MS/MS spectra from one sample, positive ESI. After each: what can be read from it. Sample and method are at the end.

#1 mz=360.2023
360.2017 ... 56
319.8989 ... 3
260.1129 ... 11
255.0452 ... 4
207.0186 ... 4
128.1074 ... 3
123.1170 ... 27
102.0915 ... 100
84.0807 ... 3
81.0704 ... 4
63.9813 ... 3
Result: C17H30NO7+; most likely C17H29NO7 as [M+H]+. No structure assigned. tR 33 s.
Chance of each structure for C17H29NO7 [M+H]+: CC1(C)CC(OC(=O)CC(CC(=O)O)C(=O)O)CC(C)(C)N1CCO (in silico), p=0.13 | not listed, p=0.87

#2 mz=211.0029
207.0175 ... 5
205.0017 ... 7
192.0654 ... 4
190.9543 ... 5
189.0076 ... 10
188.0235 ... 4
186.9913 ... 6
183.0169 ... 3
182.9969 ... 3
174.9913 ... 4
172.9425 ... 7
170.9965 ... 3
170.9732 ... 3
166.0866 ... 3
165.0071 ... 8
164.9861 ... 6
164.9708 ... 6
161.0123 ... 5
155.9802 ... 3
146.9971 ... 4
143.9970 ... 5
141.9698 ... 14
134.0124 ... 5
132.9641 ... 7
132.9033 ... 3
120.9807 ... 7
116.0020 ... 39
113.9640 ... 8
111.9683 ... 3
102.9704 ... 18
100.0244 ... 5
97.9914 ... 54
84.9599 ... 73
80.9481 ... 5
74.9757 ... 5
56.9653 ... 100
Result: Not annotated. tR 22 s.

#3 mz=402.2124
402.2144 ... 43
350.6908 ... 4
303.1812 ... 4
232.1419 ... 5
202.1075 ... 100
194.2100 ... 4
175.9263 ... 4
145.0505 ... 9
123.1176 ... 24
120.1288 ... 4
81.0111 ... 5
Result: Main product ions: 202.1075 C9H16NO4+, 123.1176 C9H15+. C19H32NO8+; most likely C19H31NO8 as [M+H]+. No structure assigned. tR 81 s.
Chance of each structure for C19H31NO8 [M+H]+: CC1(C)CC(OC(=O)CCC(=O)O)CC(C)(C)N1CCOC(=O)CCC(=O)O (in silico), p=0.22 | not listed, p=0.78

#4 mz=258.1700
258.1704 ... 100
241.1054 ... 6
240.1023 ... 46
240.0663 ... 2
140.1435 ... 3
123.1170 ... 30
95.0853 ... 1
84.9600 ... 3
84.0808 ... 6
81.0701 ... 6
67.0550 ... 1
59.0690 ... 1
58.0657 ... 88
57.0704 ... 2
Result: C13H24NO4+; most likely C13H23NO4 as [M+H]+. No structure assigned. tR 53 s.
Chance of each structure for C13H23NO4 [M+H]+: 4-oxo-4-(2,2,6,6-tetramethylpiperidin-4-yl)oxybutanoic acid, CC1(C)CC(OC(=O)CCC(=O)O)CC(C)(C)N1, p=0.39 | COC(=O)CC(=O)OC1CC(C)(C)NC(C)(C)C1, p=0.07 | not listed, p=0.54

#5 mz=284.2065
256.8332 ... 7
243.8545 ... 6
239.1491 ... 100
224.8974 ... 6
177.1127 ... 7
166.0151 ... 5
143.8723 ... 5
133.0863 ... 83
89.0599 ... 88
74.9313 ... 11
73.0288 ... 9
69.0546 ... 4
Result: Peaks explained: 239.1491 C10H23O6+, 133.0863 C6H13O3+, 89.0599 C4H9O2+. C12H30NO6+; most likely C12H26O6 as [M+NH4]+. No structure assigned. tR 52 s.
Chance of each structure for C12H26O6 [M+NH4]+: 3,6,9,12,15-Pentaoxaheptadecan-1-ol, CCOCCOCCOCCOCCOCCO, p=0.54 | not listed, p=0.46

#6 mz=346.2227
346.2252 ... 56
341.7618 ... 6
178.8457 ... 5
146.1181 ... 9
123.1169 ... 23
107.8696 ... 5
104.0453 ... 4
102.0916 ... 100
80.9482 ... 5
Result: Fragment formulas: 123.1169 C9H15+, 102.0916 C5H12NO+. C17H32NO6+; most likely C17H31NO6 as [M+H]+. No structure assigned. tR 78 s.
Chance of each structure for C17H31NO6 [M+H]+: CC1(C)CC(OC(=O)CCC(=O)OCCO)CC(C)(C)N1CCO (in silico), p=0.16 | CC1(C)CC(OCCOC(=O)CCC(=O)O)CC(C)(C)N1CCO (in silico), p=0.05 | not listed, p=0.79

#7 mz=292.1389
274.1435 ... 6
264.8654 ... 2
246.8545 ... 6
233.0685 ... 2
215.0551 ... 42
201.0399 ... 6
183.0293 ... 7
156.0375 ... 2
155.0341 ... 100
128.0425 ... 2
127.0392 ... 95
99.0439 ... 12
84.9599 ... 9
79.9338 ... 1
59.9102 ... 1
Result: C12H22NO7+; most likely C12H18O7 as [M+NH4]+. No structure assigned. tR 70 s.

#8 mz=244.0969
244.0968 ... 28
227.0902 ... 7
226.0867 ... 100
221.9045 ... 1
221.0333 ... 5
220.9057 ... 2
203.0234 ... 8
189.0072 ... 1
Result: C14H14NO3+; most likely C14H13NO3 as [M+H]+. No structure assigned. tR 73 s.
Chance of each structure for C14H13NO3 [M+H]+: 2-(3-hydroxy-2-methylanilino)benzoic acid, Cc1c(O)cccc1Nc1ccccc1C(=O)O, p=0.05 | 2-(4-methoxyanilino)benzoic acid, COc1ccc(Nc2ccccc2C(=O)O)cc1, p=0.05 | 2-(3-methoxyanilino)benzoic acid, COc1cccc(Nc2ccccc2C(=O)O)c1, p=0.03 | not listed, p=0.87

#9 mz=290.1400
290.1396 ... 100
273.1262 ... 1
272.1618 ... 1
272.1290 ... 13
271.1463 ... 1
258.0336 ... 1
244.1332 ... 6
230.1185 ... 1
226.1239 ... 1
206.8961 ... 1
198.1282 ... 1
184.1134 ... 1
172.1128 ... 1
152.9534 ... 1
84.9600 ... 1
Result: C16H20NO4+; most likely C16H19NO4 as [M+H]+. No structure assigned. tR 87 s.

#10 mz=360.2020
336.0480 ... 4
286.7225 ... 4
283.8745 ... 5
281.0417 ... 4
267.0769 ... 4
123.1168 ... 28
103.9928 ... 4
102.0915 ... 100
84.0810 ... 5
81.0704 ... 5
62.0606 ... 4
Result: Peaks explained: 123.1168 C9H15+, 102.0915 C5H12NO+, 81.0704 C6H9+. C17H30NO7+; most likely C17H29NO7 as [M+H]+. No structure assigned. tR 85 s.
Chance of each structure for C17H29NO7 [M+H]+: CC1(C)CC(OC(=O)CC(CC(=O)O)C(=O)O)CC(C)(C)N1CCO (in silico), p=0.13 | not listed, p=0.87

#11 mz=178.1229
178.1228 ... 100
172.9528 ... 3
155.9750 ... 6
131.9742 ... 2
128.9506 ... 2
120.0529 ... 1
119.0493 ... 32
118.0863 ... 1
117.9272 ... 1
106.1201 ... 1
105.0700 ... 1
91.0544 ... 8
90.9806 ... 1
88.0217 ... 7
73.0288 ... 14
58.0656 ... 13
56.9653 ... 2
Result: The ion is C11H16NO+. tR 91 s.
Chance of each structure for C11H16NO [M]+: trimethyl(phenacyl)azanium, C[N+](C)(C)CC(=O)c1ccccc1, p=0.23 | (2-formylphenyl)methyl-trimethylazanium, C[N+](C)(C)Cc1ccccc1C=O, p=0.14 | (3-formylphenyl)methyl-trimethylazanium, C[N+](C)(C)Cc1cccc(C=O)c1, p=0.10 | (4-formylphenyl)methyl-trimethylazanium, C[N+](C)(C)Cc1ccc(C=O)cc1, p=0.03 | not listed, p=0.50

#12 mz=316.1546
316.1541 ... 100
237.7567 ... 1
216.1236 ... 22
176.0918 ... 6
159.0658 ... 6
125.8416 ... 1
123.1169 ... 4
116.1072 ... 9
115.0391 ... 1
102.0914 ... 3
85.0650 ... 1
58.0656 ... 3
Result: The ion is C18H22NO4+. tR 74 s.

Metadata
Source given for the study: environmental samples
MS platform: Q Exactive
Preparation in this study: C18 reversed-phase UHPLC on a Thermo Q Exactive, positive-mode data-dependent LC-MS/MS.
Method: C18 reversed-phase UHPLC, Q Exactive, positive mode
Title: EMP 500 Metabolomics
